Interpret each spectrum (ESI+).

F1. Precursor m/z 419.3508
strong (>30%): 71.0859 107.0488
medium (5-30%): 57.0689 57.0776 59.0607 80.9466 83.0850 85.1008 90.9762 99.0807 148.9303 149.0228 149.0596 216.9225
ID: Likely formula C27H46O3 ([M+H]+, ion C27H47O3+). RT 1536 s.
Ranked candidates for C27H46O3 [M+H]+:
34% octadecyl 3-(4-hydroxyphenyl)propanoate, CCCCCCCCCCCCCCCCCCOC(=O)CCc1ccc(O)cc1
4% 3-(4-octadecoxyphenyl)propanoic acid, CCCCCCCCCCCCCCCCCCOc1ccc(CCC(=O)O)cc1
62% other
Annotated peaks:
57.0689 C4H9+
71.0859 C5H11+
83.0850 C6H11+
85.1008 C6H13+
99.0807 C6H11O+
107.0488 C7H7O+
149.0596 C9H9O2+

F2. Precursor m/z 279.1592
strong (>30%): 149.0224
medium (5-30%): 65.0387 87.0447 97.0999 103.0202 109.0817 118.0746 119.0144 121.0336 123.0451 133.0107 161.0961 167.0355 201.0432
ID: Likely formula C16H22O4 ([M+H]+, ion C16H23O4+). RT 1540 s.
Annotated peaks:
65.0387 C5H5+
87.0447 C4H7O2+
97.0999 C7H13+
123.0451 C7H7O2+
149.0224 C8H5O3+
161.0961 C11H13O+

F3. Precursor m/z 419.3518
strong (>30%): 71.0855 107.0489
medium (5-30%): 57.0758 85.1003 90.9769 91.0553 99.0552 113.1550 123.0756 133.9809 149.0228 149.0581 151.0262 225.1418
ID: Composition C27H47O3+; not identified further. RT 1541 s.
Ranked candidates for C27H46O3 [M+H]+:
14% octadecyl 3-(4-hydroxyphenyl)propanoate, CCCCCCCCCCCCCCCCCCOC(=O)CCc1ccc(O)cc1
5% 3-(4-hydroxyphenyl)propyl octadecanoate, CCCCCCCCCCCCCCCCCC(=O)OCCCc1ccc(O)cc1
81% other
Annotated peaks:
71.0855 C5H11+
85.1003 C6H13+
91.0553 C7H7+
107.0489 C7H7O+

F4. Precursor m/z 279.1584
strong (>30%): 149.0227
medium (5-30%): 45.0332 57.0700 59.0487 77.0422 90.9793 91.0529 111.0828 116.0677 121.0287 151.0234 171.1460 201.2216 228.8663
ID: Likely formula C16H22O4 ([M+H]+, ion C16H23O4+). RT 1553 s.
Ranked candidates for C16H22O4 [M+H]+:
26% Dibutyl phthalate, CCCCOC(=O)c1ccccc1C(=O)OCCCC
12% O=C1CCC2(CC1)OOC1(O2)C2CC3CC(C2)CC1C3
4% Diisobutyl phthalate, CC(C)COC(=O)c1ccccc1C(=O)OCC(C)C
58% other
Annotated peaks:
45.0332 C2H5O+
57.0700 C4H9+
59.0487 C3H7O+
121.0287 C7H5O2+
149.0227 C8H5O3+

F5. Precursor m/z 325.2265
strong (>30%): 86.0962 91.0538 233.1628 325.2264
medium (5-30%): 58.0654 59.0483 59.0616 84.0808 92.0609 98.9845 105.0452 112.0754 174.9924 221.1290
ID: C21H29N2O, [M]+: Denatonium or an isomer (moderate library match). CC[N+](CC)(CC(=O)Nc1c(C)cccc1C)Cc1ccccc1. RT 1553 s.
Annotated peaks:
58.0654 C3H8N+
84.0808 C5H10N+
86.0962 C5H12N+
91.0538 C7H7+
112.0754 C6H10NO+
233.1628 C14H21N2O+ (C7H8 lost)
325.2264 C21H29N2O+ precursor

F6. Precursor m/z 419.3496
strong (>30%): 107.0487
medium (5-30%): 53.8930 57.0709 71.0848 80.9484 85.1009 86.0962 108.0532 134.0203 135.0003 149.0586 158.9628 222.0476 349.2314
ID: Likely formula C27H46O3 ([M+H]+, ion C27H47O3+). RT 1554 s.
Ranked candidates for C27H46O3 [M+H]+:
23% octadecyl 3-(4-hydroxyphenyl)propanoate, CCCCCCCCCCCCCCCCCCOC(=O)CCc1ccc(O)cc1
77% other
Annotated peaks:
57.0709 C4H9+
71.0848 C5H11+
85.1009 C6H13+
107.0487 C7H7O+
149.0586 C9H9O2+

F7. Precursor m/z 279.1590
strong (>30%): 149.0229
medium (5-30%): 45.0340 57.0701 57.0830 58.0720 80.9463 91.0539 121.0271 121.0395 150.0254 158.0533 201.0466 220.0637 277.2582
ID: Likely formula C16H22O4 ([M+H]+, ion C16H23O4+). RT 1568 s.
Ranked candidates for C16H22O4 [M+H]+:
10% Dibutyl phthalate, CCCCOC(=O)c1ccccc1C(=O)OCCCC
9% Diisobutyl phthalate, CC(C)COC(=O)c1ccccc1C(=O)OCC(C)C
4% Octyl hydrogen phthalate, CCCCCCCCOC(=O)c1ccccc1C(=O)O
77% other
Annotated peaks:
45.0340 C2H5O+
57.0701 C4H9+
91.0539 C7H7+
121.0271 C7H5O2+
149.0229 C8H5O3+

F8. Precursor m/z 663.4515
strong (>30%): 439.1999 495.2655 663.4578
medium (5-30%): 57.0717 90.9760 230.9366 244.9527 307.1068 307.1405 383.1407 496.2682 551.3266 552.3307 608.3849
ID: Likely formula C42H63O4P ([M+H]+, ion C42H64O4P+). RT 1573 s.
Ranked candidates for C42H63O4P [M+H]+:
22% Tris(2,4-di-tert-butylphenyl)phosphate, CC(C)(C)c1ccc(OP(=O)(Oc2ccc(C(C)(C)C)cc2C(C)(C)C)Oc2ccc(C(C)(C)C)cc2C(C)(C)C)c(C(C)(C)C)c1
19% tris(2,3-ditert-butylphenyl) phosphate, CC(C)(C)c1cccc(OP(=O)(Oc2cccc(C(C)(C)C)c2C(C)(C)C)Oc2cccc(C(C)(C)C)c2C(C)(C)C)c1C(C)(C)C
6% tris(2,6-ditert-butylphenyl) phosphate, CC(C)(C)c1cccc(C(C)(C)C)c1OP(=O)(Oc1c(C(C)(C)C)cccc1C(C)(C)C)Oc1c(C(C)(C)C)cccc1C(C)(C)C
4% CC(C)(C)c1cc(OP(=O)(Oc2ccc(C(C)(C)C)cc2C(C)(C)C)Oc2ccc(C(C)(C)C)cc2C(C)(C)C)cc(C(C)(C)C)c1
4% tris(2,5-ditert-butylphenyl) phosphate, CC(C)(C)c1ccc(C(C)(C)C)c(OP(=O)(Oc2cc(C(C)(C)C)ccc2C(C)(C)C)Oc2cc(C(C)(C)C)ccc2C(C)(C)C)c1
45% other
Annotated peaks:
307.1068 C16H20O4P+
383.1407 C22H24O4P+
439.1999 C26H32O4P+
495.2655 C30H40O4P+
551.3266 C34H48O4P+
663.4578 C42H64O4P+ precursor

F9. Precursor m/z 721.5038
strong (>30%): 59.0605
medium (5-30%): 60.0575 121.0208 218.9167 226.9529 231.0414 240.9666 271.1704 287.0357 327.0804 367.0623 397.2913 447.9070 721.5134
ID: Not annotated. RT 1573 s.

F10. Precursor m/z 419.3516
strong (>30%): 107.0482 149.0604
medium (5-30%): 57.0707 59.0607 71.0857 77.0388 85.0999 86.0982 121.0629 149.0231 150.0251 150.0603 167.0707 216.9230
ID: Likely formula C27H46O3 ([M+H]+, ion C27H47O3+). RT 1582 s.
Ranked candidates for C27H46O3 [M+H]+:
34% octadecyl 3-(4-hydroxyphenyl)propanoate, CCCCCCCCCCCCCCCCCCOC(=O)CCc1ccc(O)cc1
4% 3-(4-octadecoxyphenyl)propanoic acid, CCCCCCCCCCCCCCCCCCOc1ccc(CCC(=O)O)cc1
62% other
Annotated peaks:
57.0707 C4H9+
71.0857 C5H11+
77.0388 C6H5+
85.0999 C6H13+
107.0482 C7H7O+
149.0604 C9H9O2+
167.0707 C9H11O3+

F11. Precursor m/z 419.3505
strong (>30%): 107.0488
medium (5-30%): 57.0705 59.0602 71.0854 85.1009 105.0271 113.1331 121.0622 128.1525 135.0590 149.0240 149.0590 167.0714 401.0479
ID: Likely formula C27H46O3 ([M+H]+, ion C27H47O3+). RT 1595 s.
Ranked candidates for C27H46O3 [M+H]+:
23% octadecyl 3-(4-hydroxyphenyl)propanoate, CCCCCCCCCCCCCCCCCCOC(=O)CCc1ccc(O)cc1
77% other
Annotated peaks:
57.0705 C4H9+
71.0854 C5H11+
85.1009 C6H13+
107.0488 C7H7O+
113.1331 C8H17+
149.0590 C9H9O2+
167.0714 C9H11O3+

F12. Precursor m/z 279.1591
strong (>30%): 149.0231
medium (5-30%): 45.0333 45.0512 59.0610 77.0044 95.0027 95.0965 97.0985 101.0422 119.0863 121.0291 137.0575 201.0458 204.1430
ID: Likely formula C16H22O4 ([M+H]+, ion C16H23O4+). RT 1596 s.
Ranked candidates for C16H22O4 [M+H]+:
19% Dibutyl phthalate, CCCCOC(=O)c1ccccc1C(=O)OCCCC
7% Diisobutyl phthalate, CC(C)COC(=O)c1ccccc1C(=O)OCC(C)C
4% Octyl hydrogen phthalate, CCCCCCCCOC(=O)c1ccccc1C(=O)O
3% Butyl isobutyl phthalate, CCCCOC(=O)c1ccccc1C(=O)OCC(C)C
67% other
Annotated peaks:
45.0333 C2H5O+
119.0863 C9H11+
121.0291 C7H5O2+
149.0231 C8H5O3+

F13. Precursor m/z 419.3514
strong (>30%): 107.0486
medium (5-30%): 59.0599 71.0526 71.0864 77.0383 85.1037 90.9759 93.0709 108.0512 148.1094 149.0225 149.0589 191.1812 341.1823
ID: Likely formula C27H46O3 ([M+H]+, ion C27H47O3+). RT 1598 s.
Ranked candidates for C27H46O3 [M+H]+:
34% octadecyl 3-(4-hydroxyphenyl)propanoate, CCCCCCCCCCCCCCCCCCOC(=O)CCc1ccc(O)cc1
4% 3-(4-octadecoxyphenyl)propanoic acid, CCCCCCCCCCCCCCCCCCOc1ccc(CCC(=O)O)cc1
62% other
Annotated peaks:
71.0864 C5H11+
77.0383 C6H5+
93.0709 C7H9+
107.0486 C7H7O+
149.0589 C9H9O2+

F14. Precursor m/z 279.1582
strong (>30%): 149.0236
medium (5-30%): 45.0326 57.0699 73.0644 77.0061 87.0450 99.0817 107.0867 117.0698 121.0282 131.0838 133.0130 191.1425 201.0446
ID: Likely formula C16H22O4 ([M+H]+, ion C16H23O4+). Likely class: Benzene and substituted derivatives. RT 1602 s.
Ranked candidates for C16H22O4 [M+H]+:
11% Dibutyl phthalate, CCCCOC(=O)c1ccccc1C(=O)OCCCC
7% Diisobutyl phthalate, CC(C)COC(=O)c1ccccc1C(=O)OCC(C)C
5% O=C1CCC2(CC1)OOC1(O2)C2CC3CC(C2)CC1C3
77% other
Annotated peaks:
45.0326 C2H5O+
57.0699 C4H9+
73.0644 C4H9O+
87.0450 C4H7O2+
117.0698 C9H9+
121.0282 C7H5O2+
149.0236 C8H5O3+
191.1425 C13H19O+ (C3H4O3 lost)

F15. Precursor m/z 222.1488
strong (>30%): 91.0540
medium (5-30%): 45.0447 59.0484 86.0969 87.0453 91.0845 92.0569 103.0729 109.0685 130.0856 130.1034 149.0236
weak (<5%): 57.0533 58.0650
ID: Composition C13H20NO2+; not identified further. RT 1602 s.
Annotated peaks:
58.0650 C3H8N+
59.0484 C3H7O+
86.0969 C5H12N+
91.0540 C7H7+
130.0856 C6H12NO2+ (C7H8 lost)

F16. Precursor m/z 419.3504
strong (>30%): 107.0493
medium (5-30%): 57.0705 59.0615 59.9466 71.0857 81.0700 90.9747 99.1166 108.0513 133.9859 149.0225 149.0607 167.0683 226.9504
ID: Likely formula C27H46O3 ([M+H]+, ion C27H47O3+). RT 1613 s.
Ranked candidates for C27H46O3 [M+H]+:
34% octadecyl 3-(4-hydroxyphenyl)propanoate, CCCCCCCCCCCCCCCCCCOC(=O)CCc1ccc(O)cc1
4% 3-(4-octadecoxyphenyl)propanoic acid, CCCCCCCCCCCCCCCCCCOc1ccc(CCC(=O)O)cc1
62% other
Annotated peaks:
57.0705 C4H9+
71.0857 C5H11+
81.0700 C6H9+
99.1166 C7H15+
107.0493 C7H7O+
149.0607 C9H9O2+

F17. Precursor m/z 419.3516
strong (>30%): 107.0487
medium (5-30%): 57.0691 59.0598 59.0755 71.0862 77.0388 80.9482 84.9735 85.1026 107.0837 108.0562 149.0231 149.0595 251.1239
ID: Likely formula C27H46O3 ([M+H]+, ion C27H47O3+). RT 1614 s.
Ranked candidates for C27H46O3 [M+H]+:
23% octadecyl 3-(4-hydroxyphenyl)propanoate, CCCCCCCCCCCCCCCCCCOC(=O)CCc1ccc(O)cc1
77% other
Annotated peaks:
57.0691 C4H9+
71.0862 C5H11+
77.0388 C6H5+
107.0487 C7H7O+
149.0595 C9H9O2+

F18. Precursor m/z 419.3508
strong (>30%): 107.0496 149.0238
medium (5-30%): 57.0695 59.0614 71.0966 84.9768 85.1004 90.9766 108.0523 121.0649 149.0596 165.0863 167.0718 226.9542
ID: Likely formula C27H46O3 ([M+H]+, ion C27H47O3+). RT 1615 s.
Ranked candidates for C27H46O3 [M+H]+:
34% octadecyl 3-(4-hydroxyphenyl)propanoate, CCCCCCCCCCCCCCCCCCOC(=O)CCc1ccc(O)cc1
4% 3-(4-octadecoxyphenyl)propanoic acid, CCCCCCCCCCCCCCCCCCOc1ccc(CCC(=O)O)cc1
62% other
Annotated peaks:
57.0695 C4H9+
85.1004 C6H13+
107.0496 C7H7O+
121.0649 C8H9O+
149.0596 C9H9O2+

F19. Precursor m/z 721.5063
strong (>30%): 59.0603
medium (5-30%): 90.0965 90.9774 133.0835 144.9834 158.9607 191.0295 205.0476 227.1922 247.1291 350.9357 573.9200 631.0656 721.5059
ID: Not annotated. RT 1635 s.

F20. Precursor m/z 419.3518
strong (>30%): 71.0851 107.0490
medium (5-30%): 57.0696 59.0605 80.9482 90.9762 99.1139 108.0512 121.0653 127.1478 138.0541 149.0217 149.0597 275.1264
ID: Likely formula C27H46O3 ([M+H]+, ion C27H47O3+). RT 1639 s.
Ranked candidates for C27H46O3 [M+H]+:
23% octadecyl 3-(4-hydroxyphenyl)propanoate, CCCCCCCCCCCCCCCCCCOC(=O)CCc1ccc(O)cc1
77% other
Annotated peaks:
57.0696 C4H9+
71.0851 C5H11+
107.0490 C7H7O+
121.0653 C8H9O+
127.1478 C9H19+
149.0597 C9H9O2+

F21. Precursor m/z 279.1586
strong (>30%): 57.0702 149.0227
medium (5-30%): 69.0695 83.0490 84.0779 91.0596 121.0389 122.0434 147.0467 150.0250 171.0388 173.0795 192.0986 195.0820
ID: Likely formula C16H22O4 ([M+H]+, ion C16H23O4+). RT 1641 s.
Ranked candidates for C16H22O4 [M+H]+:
10% Dibutyl phthalate, CCCCOC(=O)c1ccccc1C(=O)OCCCC
9% Diisobutyl phthalate, CC(C)COC(=O)c1ccccc1C(=O)OCC(C)C
6% O=C1CCC2(CC1)OOC1(O2)C2CC3CC(C2)CC1C3
75% other
Annotated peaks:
57.0702 C4H9+
69.0695 C5H9+
83.0490 C5H7O+
149.0227 C8H5O3+
173.0795 C8H13O4+

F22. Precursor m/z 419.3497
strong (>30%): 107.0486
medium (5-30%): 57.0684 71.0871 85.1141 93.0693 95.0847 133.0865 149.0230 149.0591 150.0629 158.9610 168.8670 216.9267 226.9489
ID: Likely formula C27H46O3 ([M+H]+, ion C27H47O3+). RT 1647 s.
Ranked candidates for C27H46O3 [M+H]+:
34% octadecyl 3-(4-hydroxyphenyl)propanoate, CCCCCCCCCCCCCCCCCCOC(=O)CCc1ccc(O)cc1
4% 3-(4-octadecoxyphenyl)propanoic acid, CCCCCCCCCCCCCCCCCCOc1ccc(CCC(=O)O)cc1
62% other
Annotated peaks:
93.0693 C7H9+
95.0847 C7H11+
107.0486 C7H7O+
149.0591 C9H9O2+

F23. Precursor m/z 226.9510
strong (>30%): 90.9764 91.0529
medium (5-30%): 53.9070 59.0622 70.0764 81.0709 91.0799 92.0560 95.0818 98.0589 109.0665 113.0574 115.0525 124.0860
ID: No annotation. RT 1649 s.

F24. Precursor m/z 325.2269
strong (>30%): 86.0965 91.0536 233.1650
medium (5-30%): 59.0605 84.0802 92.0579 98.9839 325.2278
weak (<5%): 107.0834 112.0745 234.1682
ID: Putatively Denatonium (C21H29N2O, [M]+): CC[N+](CC)(CC(=O)Nc1c(C)cccc1C)Cc1ccccc1 A positional isomer or stereoisomer could give the same spectrum. RT 1652 s.
Annotated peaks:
84.0802 C5H10N+
86.0965 C5H12N+
91.0536 C7H7+ benzyl/tropylium
112.0745 C6H10NO+
233.1650 C14H21N2O+ (C7H8 lost)
325.2278 C21H29N2O+ precursor

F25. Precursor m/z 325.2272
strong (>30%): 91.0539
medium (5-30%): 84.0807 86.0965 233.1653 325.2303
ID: Denatonium, C21H29N2O, [M]+, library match (level 2). SMILES CC[N+](CC)(CC(=O)Nc1c(C)cccc1C)Cc1ccccc1. RT 1653 s.
Annotated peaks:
84.0807 C5H10N+
86.0965 C5H12N+
91.0539 C7H7+ benzyl/tropylium
233.1653 C14H21N2O+ (C7H8 lost)
325.2303 C21H29N2O+ precursor

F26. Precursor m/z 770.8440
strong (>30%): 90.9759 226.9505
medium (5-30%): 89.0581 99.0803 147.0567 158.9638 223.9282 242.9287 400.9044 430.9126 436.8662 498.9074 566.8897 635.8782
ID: No annotation. RT 1655 s.

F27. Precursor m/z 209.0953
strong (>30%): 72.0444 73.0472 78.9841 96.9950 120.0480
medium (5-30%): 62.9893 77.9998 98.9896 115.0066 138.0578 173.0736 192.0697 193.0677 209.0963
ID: Likely formula C7H16N2O3S ([M+H]+, ion C7H17N2O3S+). RT 1658 s.
Annotated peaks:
62.9893 CH3OS+
72.0444 C3H6NO+
77.9998 CH4NOS+
78.9841 CH3O2S+
96.9950 CH5O3S+
98.9896 C4H3OS+
120.0480 C4H10NOS+ (C3H7NO2 lost)
138.0578 C4H12NO2S+ (C3H5NO lost)
173.0736 C7H13N2OS+ (2 H2O lost)
192.0697 C7H14NO3S+ (NH3 lost)
209.0963 C7H17N2O3S+ precursor

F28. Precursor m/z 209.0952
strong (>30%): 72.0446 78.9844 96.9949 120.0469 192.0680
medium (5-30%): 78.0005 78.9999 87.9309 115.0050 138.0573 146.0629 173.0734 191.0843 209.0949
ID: Likely formula C7H16N2O3S ([M+H]+, ion C7H17N2O3S+). RT 1659 s.
Annotated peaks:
72.0446 C3H6NO+
78.0005 CH4NOS+
78.9844 CH3O2S+
96.9949 CH5O3S+
120.0469 C4H10NOS+ (C3H7NO2 lost)
138.0573 C4H12NO2S+ (C3H5NO lost)
146.0629 C6H12NOS+ (CH5NO2 lost)
173.0734 C7H13N2OS+ (2 H2O lost)
191.0843 C7H15N2O2S+ (H2O lost)
192.0680 C7H14NO3S+ (NH3 lost)
209.0949 C7H17N2O3S+ precursor

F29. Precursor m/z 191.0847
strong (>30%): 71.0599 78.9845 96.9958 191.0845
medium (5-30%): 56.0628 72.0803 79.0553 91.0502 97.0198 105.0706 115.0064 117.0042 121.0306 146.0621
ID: Composition C7H15N2O2S+; not identified further. This ion alone may not settle the call. RT 1659 s.
Annotated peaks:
71.0599 C3H7N2+
72.0803 C4H10N+
78.9845 CH3O2S+
79.0553 C6H7+
91.0502 C2H7N2O2+
121.0306 C4H9O2S+ (C3H6N2 lost)
146.0621 C6H12NOS+ (CH3NO lost)
191.0845 C7H15N2O2S+ precursor

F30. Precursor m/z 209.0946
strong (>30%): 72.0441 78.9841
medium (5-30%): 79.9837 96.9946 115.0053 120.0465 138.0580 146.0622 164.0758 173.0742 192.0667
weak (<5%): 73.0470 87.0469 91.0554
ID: Likely formula C7H16N2O3S ([M+H]+, ion C7H17N2O3S+). RT 1659 s.
Annotated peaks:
72.0441 C3H6NO+
78.9841 CH3O2S+
96.9946 CH5O3S+
120.0465 C4H10NOS+ (C3H7NO2 lost)
138.0580 C4H12NO2S+ (C3H5NO lost)
146.0622 C6H12NOS+ (CH5NO2 lost)
173.0742 C7H13N2OS+ (2 H2O lost)

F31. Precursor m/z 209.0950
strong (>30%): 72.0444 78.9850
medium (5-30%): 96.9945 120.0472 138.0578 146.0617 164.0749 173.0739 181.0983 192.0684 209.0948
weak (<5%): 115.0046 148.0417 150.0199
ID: Likely formula C7H16N2O3S ([M+H]+, ion C7H17N2O3S+). RT 1661 s.
Annotated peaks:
72.0444 C3H6NO+
78.9850 CH3O2S+
96.9945 CH5O3S+
120.0472 C4H10NOS+ (C3H7NO2 lost)
138.0578 C4H12NO2S+ (C3H5NO lost)
148.0417 C5H10NO2S+ (C2H7NO lost)
164.0749 C6H14NO2S+ (CH3NO lost)
173.0739 C7H13N2OS+ (2 H2O lost)
192.0684 C7H14NO3S+ (NH3 lost)
209.0948 C7H17N2O3S+ precursor

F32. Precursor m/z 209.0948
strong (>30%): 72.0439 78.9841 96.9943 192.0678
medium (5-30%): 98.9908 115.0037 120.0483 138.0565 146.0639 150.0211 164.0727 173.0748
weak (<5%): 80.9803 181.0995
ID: Likely formula C7H16N2O3S ([M+H]+, ion C7H17N2O3S+). RT 1661 s.
Annotated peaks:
72.0439 C3H6NO+
78.9841 CH3O2S+
80.9803 C4HS+
96.9943 CH5O3S+
98.9908 C4H3OS+
120.0483 C4H10NOS+ (C3H7NO2 lost)
146.0639 C6H12NOS+ (CH5NO2 lost)
150.0211 C4H8NO3S+ (C3H9N lost)
164.0727 C6H14NO2S+ (CH3NO lost)
173.0748 C7H13N2OS+ (2 H2O lost)
181.0995 C6H17N2O2S+ (CO lost)
192.0678 C7H14NO3S+ (NH3 lost)

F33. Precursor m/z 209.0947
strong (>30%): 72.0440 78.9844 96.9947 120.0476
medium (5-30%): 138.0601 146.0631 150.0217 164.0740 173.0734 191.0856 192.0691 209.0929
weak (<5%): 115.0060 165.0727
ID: Likely formula C7H16N2O3S ([M+H]+, ion C7H17N2O3S+). RT 1662 s.
Annotated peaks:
72.0440 C3H6NO+
78.9844 CH3O2S+
96.9947 CH5O3S+
120.0476 C4H10NOS+ (C3H7NO2 lost)
146.0631 C6H12NOS+ (CH5NO2 lost)
150.0217 C4H8NO3S+ (C3H9N lost)
164.0740 C6H14NO2S+ (CH3NO lost)
173.0734 C7H13N2OS+ (2 H2O lost)
191.0856 C7H15N2O2S+ (H2O lost)
192.0691 C7H14NO3S+ (NH3 lost)
209.0929 C7H17N2O3S+ precursor

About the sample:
Source: Nepenthes x ventrata
MS platform: Bruker Daltonics maXis series
Treatment: untreated (no prey)
Extract: non-polar (MTBE)
Material: leaf blade
Method: diluted 1:10 injection, positive mode
Time: 72 h
Study: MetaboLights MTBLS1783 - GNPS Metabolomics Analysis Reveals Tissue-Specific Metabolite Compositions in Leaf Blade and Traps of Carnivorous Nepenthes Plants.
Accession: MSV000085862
